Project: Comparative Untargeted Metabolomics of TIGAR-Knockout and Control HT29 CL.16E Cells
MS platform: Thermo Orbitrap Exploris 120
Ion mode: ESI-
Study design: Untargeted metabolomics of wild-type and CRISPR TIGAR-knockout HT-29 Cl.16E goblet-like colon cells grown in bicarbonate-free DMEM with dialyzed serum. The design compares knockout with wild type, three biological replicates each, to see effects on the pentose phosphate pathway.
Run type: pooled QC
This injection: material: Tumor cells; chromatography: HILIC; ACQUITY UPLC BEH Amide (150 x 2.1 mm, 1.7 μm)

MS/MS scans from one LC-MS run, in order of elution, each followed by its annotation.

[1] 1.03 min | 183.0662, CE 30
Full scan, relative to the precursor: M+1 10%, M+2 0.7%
139.076 100 C8H11O2-
140.080 5
183.066 96 C9H11O4- precursor
C9H11O4-; most likely C9H12O4 as [M-H]-. No structure assigned. Confidence 0.94.

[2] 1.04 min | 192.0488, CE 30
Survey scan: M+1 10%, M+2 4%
71.991 2
74.007 100 C2H4NS-
80.965 3
Composition C10H10NOS-; not identified further. Likely class: Benzene and substituted derivatives. Confidence 0.99.

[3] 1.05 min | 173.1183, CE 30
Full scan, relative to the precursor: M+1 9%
59.014 100 C2H3O2-
154.947 6
173.118 10 C9H17O3- precursor
C9H17O3-; most likely C9H18O3 as [M-H]-. No structure assigned. Confidence 0.97.

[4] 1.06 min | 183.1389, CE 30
139.076 100 C8H11O2-
140.080 6
Composition C11H19O2-; not identified further. Confidence 0.99.

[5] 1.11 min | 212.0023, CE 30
60.993 6 CHO3-
64.970 5 HO2S-
78.959 5
80.965 4
112.040 3
132.045 100 C8H6NO-
133.049 5
140.035 11 C6H6NO3-
146.098 2
148.113 4
150.011 8
151.051 4
153.031 10
169.085 4
181.025 5
183.041 4
195.042 4
202.079 13
203.086 7
212.002 51 C8H6NO4S- precursor
C8H6NO4S-; most likely C8H7NO4S as [M-H]-. No structure assigned. Confidence 0.98.
Chance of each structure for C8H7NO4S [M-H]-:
Indoxyl sulfate, O=S(=O)(O)Oc1c[nH]c2ccccc12 (20%)
1H-indol-7-yl hydrogen sulfate, O=S(=O)(O)Oc1cccc2cc[nH]c12 (6%)
O=S(=O)(O)Oc1ccc2[nH]ccc2c1 (in silico) (3%)
other (71%)

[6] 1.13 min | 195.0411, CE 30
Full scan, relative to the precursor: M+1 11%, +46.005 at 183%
80.965 6
85.041 4
97.042 3
98.025 3
111.019 3
124.008 11
124.040 6 C6H6NO2-
132.045 3
149.036 3
150.020 100 C7H4NO3-
151.023 6
151.052 12 C7H7N2O2-
152.002 10
157.003 4
165.043 30
176.896 6
176.931 4
178.038 14 C8H6N2O3-•
195.041 71 C8H7N2O4- precursor
Composition C8H7N2O4-; not identified further. Confidence 0.99.

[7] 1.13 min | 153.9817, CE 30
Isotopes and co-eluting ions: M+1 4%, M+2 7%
45.993 6
79.957 6
80.965 100 HO3S-
153.982 16 C2H4NO5S- precursor
C2H4NO5S-; most likely C2H5NO5S as [M-H]-. No structure assigned. Confidence 1.00.
Chance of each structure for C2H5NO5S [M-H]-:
2-nitroethanesulfonic acid, O=[N+]([O-])CCS(=O)(=O)O (58%)
other (42%)

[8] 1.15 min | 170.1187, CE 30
41.999 97 CNO-
45.041 11
57.035 31 C3H5O-
58.030 13 C2H4NO-
61.988 19
66.010 13 C4H2O-•
73.030 21 C3H5O2-
96.960 27
114.020 14
127.077 59 C7H11O2-
142.124 30 C8H16NO-
145.027 11
151.053 11
152.108 13 C9H14NO-
153.092 18 C9H13O2-
170.119 100 C9H16NO2- precursor
Composition C9H16NO2-; not identified further. Confidence 0.97.

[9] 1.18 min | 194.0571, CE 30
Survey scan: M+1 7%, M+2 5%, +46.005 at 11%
54.071 6
70.030 8 C3H4NO-
80.014 13 C4H2NO-
80.965 27
85.041 100 C3H5N2O-
96.045 9 C5H6NO-
97.041 81 C4H5N2O-
98.025 10 C4H4NO2-
109.942 14
110.036 11 C4H4N3O-
113.036 48 C4H5N2O2-
123.056 10 C6H7N2O-
124.007 8
124.041 10 C6H6NO2-
125.036 13 C5H5N2O2-
139.051 75 C6H7N2O2-
148.052 6 C7H6N3O-
149.036 17 C7H5N2O2-
151.052 11 C7H7N2O2-
157.002 17
166.062 94 C7H8N3O2-
176.929 9
Composition C8H8N3O3-; not identified further. Confidence 0.95.

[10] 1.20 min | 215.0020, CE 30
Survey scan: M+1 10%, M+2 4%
79.957 4
80.965 3
135.045 100 C8H7O2-
136.048 5
202.079 12
203.086 6
215.002 46 C8H7O5S- precursor
C8H7O5S-; most likely C8H8O5S as [M-H]-. No structure assigned. Confidence 1.00.
Chance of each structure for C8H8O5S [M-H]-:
(5-ethenyl-2-hydroxyphenyl)oxidanesulfonic acid, C=Cc1ccc(O)c(OS(=O)(=O)O)c1 (17%)
other (83%)

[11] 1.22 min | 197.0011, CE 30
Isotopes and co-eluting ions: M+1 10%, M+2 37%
125.016 100 C7H6Cl-
126.020 5
126.056 3
C9H6ClO3-; most likely C9H7ClO3 as [M-H]-. No structure assigned. Confidence 0.97.
Chance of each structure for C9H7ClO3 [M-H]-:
3-(4-chlorophenyl)-2-oxopropanoic acid, O=C(O)C(=O)Cc1ccc(Cl)cc1 (6%)
3-(3-chlorophenyl)-2-oxopropanoic acid, O=C(O)C(=O)Cc1cccc(Cl)c1 (4%)
other (90%)

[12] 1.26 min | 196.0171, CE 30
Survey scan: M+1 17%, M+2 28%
125.016 100 C7H6Cl-
152.026 2
C9H7ClNO2-; most likely C9H8ClNO2 as [M-H]-. No structure assigned. Confidence 0.92.
Chance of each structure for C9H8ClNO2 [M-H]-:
3-(4-chlorophenyl)-2-iminopropanoic acid, N=C(Cc1ccc(Cl)cc1)C(=O)O (11%)
O=C(O)C=NCc1ccc(Cl)cc1 (in silico) (10%)
other (79%)

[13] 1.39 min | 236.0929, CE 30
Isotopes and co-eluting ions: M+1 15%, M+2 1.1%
73.030 3 C3H5O2-
88.040 100 C3H6NO2-
91.055 11 C7H7-
147.045 12 C9H7O2-
164.072 6 C9H10NO2-
202.079 20
203.086 10
236.093 31 C12H14NO4- precursor
N-lactoyl-phenylalanine, C12H15NO4, [M-H]-, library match (level 2). SMILES C(=O)(NC(Cc1ccccc1)C(=O)O)C(C)O

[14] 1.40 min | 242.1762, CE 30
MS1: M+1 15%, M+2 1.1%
181.160 19 C12H21O-
182.163 2
198.113 2
198.186 3 C12H24NO-
202.079 9
203.086 4
224.166 6 C13H22NO2-
225.150 56 C13H21O3-
226.153 5
242.176 100 C13H24NO3- precursor
C13H24NO3-; most likely C13H25NO3 as [M-H]-. No structure assigned. Confidence 0.97.
Chance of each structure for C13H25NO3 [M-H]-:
13-amino-13-oxotridecanoic acid, NC(=O)CCCCCCCCCCCC(=O)O (in silico) (18%)
other (82%)

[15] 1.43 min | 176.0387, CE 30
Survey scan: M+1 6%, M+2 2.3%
41.998 2 CNO- cyanate
46.996 100 CH3S-
70.030 3 C3H4NO-
70.946 8
84.045 28 C4H6NO-
87.972 3
98.025 69 C4H4NO2-
128.035 60 C5H6NO3-
132.048 4 C5H10NOS-
134.047 4
138.860 3
146.863 3
147.032 3
176.038 36 C6H10NO3S- precursor
C6H11NO3S, seen as [M-H]-. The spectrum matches N-formyl-l-methionine, CSCCC(NC=O)C(=O)O (MSI level 2).

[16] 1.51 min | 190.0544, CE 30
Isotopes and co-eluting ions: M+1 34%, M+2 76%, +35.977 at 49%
45.994 7
46.996 93 CH3S-
59.014 11
66.010 3
70.983 3
79.957 3
80.965 2
84.045 15 C4H6NO-
85.029 2
98.061 23 C5H8NO-
110.036 38
111.020 6
112.040 9
124.007 3
133.016 2
141.939 3
142.051 77 C6H8NO3-
143.057 3
143.072 11
148.044 100 C5H10NO2S-
149.048 2
190.054 38 C7H12NO3S- precursor
[M-H]- of N-acetyl-dl-methionine (C7H13NO3S); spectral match. CSCCC(NC(C)=O)C(=O)O

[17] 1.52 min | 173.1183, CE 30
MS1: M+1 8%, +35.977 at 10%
59.014 100 C2H3O2-
87.009 4 C3H3O3-
91.987 4
111.045 4 C6H7O2-
136.863 8
154.948 10
173.119 12 C9H17O3- precursor
C9H17O3-; most likely C9H18O3 as [M-H]-. No structure assigned. Confidence 0.90.

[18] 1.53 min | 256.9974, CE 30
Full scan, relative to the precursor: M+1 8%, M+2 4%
74.025 25
80.965 23 HO3S-
96.960 100 HO4S-
97.066 3
98.026 3
113.025 21 C5H5O3-
124.955 3
138.971 8 C2H3O5S-
150.970 4
168.981 11 C3H5O6S-
192.981 28 C5H5O6S-
198.997 3
202.079 89
202.102 5
203.086 39
210.992 55 C5H7O7S-
229.002 7 C5H9O8S-
256.997 69 C6H9O9S- precursor
Composition C6H9O9S-; not identified further. Confidence 0.98.

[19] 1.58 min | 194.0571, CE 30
53.996 13
60.924 15
70.946 87
74.007 37
75.010 16
76.003 31 CH2NO3-
80.015 22 C4H2NO-
80.965 21
85.040 100 C3H5N2O-
87.973 42
96.960 18
97.040 85 C4H5N2O-
110.036 27 C4H4N3O-
113.036 44 C4H5N2O2-
124.041 16 C6H6NO2-
125.036 17 C5H5N2O2-
139.052 66 C6H7N2O2-
149.036 23 C7H5N2O2-
151.051 19 C7H7N2O2-
166.062 79 C7H8N3O2-
189.006 13
Composition C8H8N3O3-; not identified further. Confidence 0.95.

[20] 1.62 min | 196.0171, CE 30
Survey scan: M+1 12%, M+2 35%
70.946 3
72.943 3
124.041 2
125.016 100 C7H6Cl-
152.027 33 C8H7ClN-
153.005 7
153.029 2
C9H7ClNO2-; most likely C9H8ClNO2 as [M-H]-. No structure assigned. Confidence 0.94.
Chance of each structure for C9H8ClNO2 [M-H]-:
3-(4-chlorophenyl)-2-iminopropanoic acid, N=C(Cc1ccc(Cl)cc1)C(=O)O (11%)
O=C(O)C=NCc1ccc(Cl)cc1 (in silico) (10%)
other (79%)

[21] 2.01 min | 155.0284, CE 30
41.999 45 CNO-
74.007 100 C2H4NS-
125.892 51
Composition C6H7N2OS-; not identified further. Confidence 0.94.

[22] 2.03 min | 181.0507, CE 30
41.999 19
71.014 23 C3H3O2-
115.004 100 C4H3O4-
137.995 10
138.057 16
181.052 35 C9H9O4- precursor
C9H9O4-; most likely C9H10O4 as [M-H]-. No structure assigned. Confidence 0.90.
Chance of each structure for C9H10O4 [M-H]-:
O=C(O)C1C2C=CC(C2)C1C(=O)O (40%)
4-oxo-4-[(2E)-penta-2,4-dienoxy]but-2-enoic acid, C=CC=CCOC(=O)C=CC(=O)O (7%)
4-oxo-4-pent-4-yn-2-yloxybut-2-enoic acid, C#CCC(C)OC(=O)C=CC(=O)O (6%)
other (47%)

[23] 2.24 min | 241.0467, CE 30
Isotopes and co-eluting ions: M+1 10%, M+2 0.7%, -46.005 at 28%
75.009 61 C2H3O3-
85.041 6 C3H5N2O-
96.045 6 C5H6NO-
98.025 6 C4H4NO2-
101.036 11 C3H5N2O2-
108.045 17 C6H6NO-
113.036 10 C4H5N2O2-
117.019 11 C4H5O4-
123.056 19 C6H7N2O-
124.040 40 C6H6NO2-
126.056 15 C6H8NO2-
141.067 100 C6H9N2O2-
147.030 11 C5H7O5-
151.051 68 C7H7N2O2-
152.035 38 C7H6NO3-
154.051 5 C7H8NO3-
169.062 35 C7H9N2O3-
184.016 8
195.041 27 C8H7N2O4-
198.113 9
202.079 18
203.086 10
Composition C9H9N2O6-; not identified further. Confidence 0.98.

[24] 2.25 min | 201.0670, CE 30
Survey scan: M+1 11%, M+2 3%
73.971 7
96.960 18
97.040 18 C4H5N2O-
127.051 6
128.017 3
135.945 20
141.046 6 C9H5N2-
155.061 5 C10H7N2-
156.127 3
157.077 100 C10H9N2-
158.081 6
201.068 18 C11H9N2O2- precursor
Composition C11H9N2O2-; not identified further. Confidence 0.96.

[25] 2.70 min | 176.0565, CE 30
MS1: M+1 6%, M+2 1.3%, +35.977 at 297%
44.998 5 CHO2-
59.014 6 C2H3O2-
70.946 4
71.014 8 C3H3O2-
74.025 8 C2H4NO2-
75.009 5 C2H3O3-
87.009 4
88.040 8 C3H6NO2-
116.035 100 C4H6NO3-
121.030 7
134.047 7
138.860 5
149.025 51
150.028 3
Composition C6H10NO5-; not identified further. Confidence 0.99.
